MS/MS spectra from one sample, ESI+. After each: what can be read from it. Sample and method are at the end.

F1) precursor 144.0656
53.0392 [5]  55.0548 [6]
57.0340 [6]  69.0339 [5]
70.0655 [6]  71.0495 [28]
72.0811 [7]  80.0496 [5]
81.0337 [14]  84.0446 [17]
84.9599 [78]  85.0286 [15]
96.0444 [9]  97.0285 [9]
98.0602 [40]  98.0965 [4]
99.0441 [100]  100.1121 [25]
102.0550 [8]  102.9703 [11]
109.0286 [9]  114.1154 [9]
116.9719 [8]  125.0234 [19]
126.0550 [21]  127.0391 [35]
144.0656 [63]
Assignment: Composition C6H10NO3+; not identified further. (p = 0.98). Eluted at 8.8 min.
Peaks: 144.0656: C6H10NO3+ (precursor); 127.0391: C6H7O3+; 126.0550: C6H8NO2+; 109.0286: C6H5O2+; 102.0550: C4H8NO2+; 99.0441: C5H7O2+; 98.0602: C5H8NO+; 97.0285: C5H5O2+; 96.0444: C5H6NO+; 85.0286: C4H5O2+; 84.0446: C4H6NO+; 81.0337: C5H5O+; 80.0496: C5H6N+; 72.0811: C4H10N+; 71.0495: C4H7O+; 70.0655: C4H8N+; 69.0339: C4H5O+; 57.0340: C3H5O+; 55.0548: C4H7+; 53.0392: C4H5+

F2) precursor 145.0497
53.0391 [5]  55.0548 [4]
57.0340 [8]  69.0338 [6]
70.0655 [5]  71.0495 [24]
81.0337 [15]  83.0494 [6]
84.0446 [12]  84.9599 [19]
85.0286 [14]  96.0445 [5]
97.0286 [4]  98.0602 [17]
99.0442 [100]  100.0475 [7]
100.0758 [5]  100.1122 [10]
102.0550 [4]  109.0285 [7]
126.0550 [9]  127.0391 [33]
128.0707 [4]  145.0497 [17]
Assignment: Composition C6H9O4+; not identified further. (p = 1.00). Eluted at 8.9 min.
Peaks: 145.0497: C6H9O4+ (precursor); 127.0391: C6H7O3+; 109.0285: C6H5O2+; 99.0442: C5H7O2+; 97.0286: C5H5O2+; 85.0286: C4H5O2+; 83.0494: C5H7O+; 81.0337: C5H5O+; 71.0495: C4H7O+; 69.0338: C4H5O+; 57.0340: C3H5O+; 55.0548: C4H7+; 53.0391: C4H5+

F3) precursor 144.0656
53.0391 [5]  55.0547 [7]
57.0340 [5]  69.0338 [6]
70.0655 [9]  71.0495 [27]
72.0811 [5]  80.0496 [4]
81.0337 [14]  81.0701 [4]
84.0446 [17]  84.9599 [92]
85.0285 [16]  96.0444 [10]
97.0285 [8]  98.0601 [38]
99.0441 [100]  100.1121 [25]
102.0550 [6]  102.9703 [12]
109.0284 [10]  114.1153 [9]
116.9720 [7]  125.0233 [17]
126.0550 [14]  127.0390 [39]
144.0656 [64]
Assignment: Composition C6H10NO3+; not identified further. (p = 0.98). Eluted at 9.6 min.
Peaks: 144.0656: C6H10NO3+ (precursor); 127.0390: C6H7O3+; 126.0550: C6H8NO2+; 109.0284: C6H5O2+; 102.0550: C4H8NO2+; 99.0441: C5H7O2+; 98.0601: C5H8NO+; 97.0285: C5H5O2+; 96.0444: C5H6NO+; 85.0285: C4H5O2+; 84.0446: C4H6NO+; 81.0337: C5H5O+; 80.0496: C5H6N+; 72.0811: C4H10N+; 71.0495: C4H7O+; 70.0655: C4H8N+; 69.0338: C4H5O+; 57.0340: C3H5O+; 55.0547: C4H7+; 53.0391: C4H5+

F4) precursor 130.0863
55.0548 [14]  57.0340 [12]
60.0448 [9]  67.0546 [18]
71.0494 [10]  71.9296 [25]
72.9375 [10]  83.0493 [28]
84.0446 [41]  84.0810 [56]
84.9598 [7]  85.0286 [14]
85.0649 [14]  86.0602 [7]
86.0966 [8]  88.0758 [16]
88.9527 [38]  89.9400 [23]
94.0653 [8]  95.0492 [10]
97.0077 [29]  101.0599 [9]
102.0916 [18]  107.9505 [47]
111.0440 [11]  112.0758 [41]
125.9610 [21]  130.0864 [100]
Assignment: Composition C6H12NO2+; not identified further. (p = 1.00). Eluted at 9.7 min.
Peaks: 130.0864: C6H12NO2+ (precursor); 112.0758: C6H10NO+; 102.0916: C5H12NO+; 101.0599: C5H9O2+; 95.0492: C6H7O+; 94.0653: C6H8N+; 88.0758: C4H10NO+; 86.0966: C5H12N+; 86.0602: C4H8NO+; 85.0649: C5H9O+; 85.0286: C4H5O2+; 84.0810: C5H10N+; 84.0446: C4H6NO+; 83.0493: C5H7O+; 71.0494: C4H7O+; 67.0546: C5H7+; 60.0448: C2H6NO+; 57.0340: C3H5O+; 55.0548: C4H7+
Possible structures (probability): 20% Nipecotic acid, O=C(O)C1CCCNC1 as [M+H]+; 13% Afegostat, OCC1CNCC(O)C1O as [M+H-H2O]+; 3% 3-(1-hydroxyethyl)pyrrolidin-2-one, CC(O)C1CCNC1=O as [M+H]+; 64% none of these

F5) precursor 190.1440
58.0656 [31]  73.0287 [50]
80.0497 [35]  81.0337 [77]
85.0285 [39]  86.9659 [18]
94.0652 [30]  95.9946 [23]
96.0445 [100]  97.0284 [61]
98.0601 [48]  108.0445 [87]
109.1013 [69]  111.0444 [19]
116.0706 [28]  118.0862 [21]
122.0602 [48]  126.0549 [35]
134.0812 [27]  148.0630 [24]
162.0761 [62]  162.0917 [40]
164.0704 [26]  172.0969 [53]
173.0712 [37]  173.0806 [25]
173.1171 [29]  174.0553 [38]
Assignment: Composition C9H20NO3+; not identified further. (p = 0.94). Eluted at 9.9 min.
Peaks: 173.1171: C9H17O3+; 109.1013: C8H13+; 97.0284: C5H5O2+; 85.0285: C4H5O2+; 81.0337: C5H5O+; 73.0287: C3H5O2+

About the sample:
Organism or sample type: Homo sapiens
MS platform: Q Exactive
Sample metadata: material: human milk
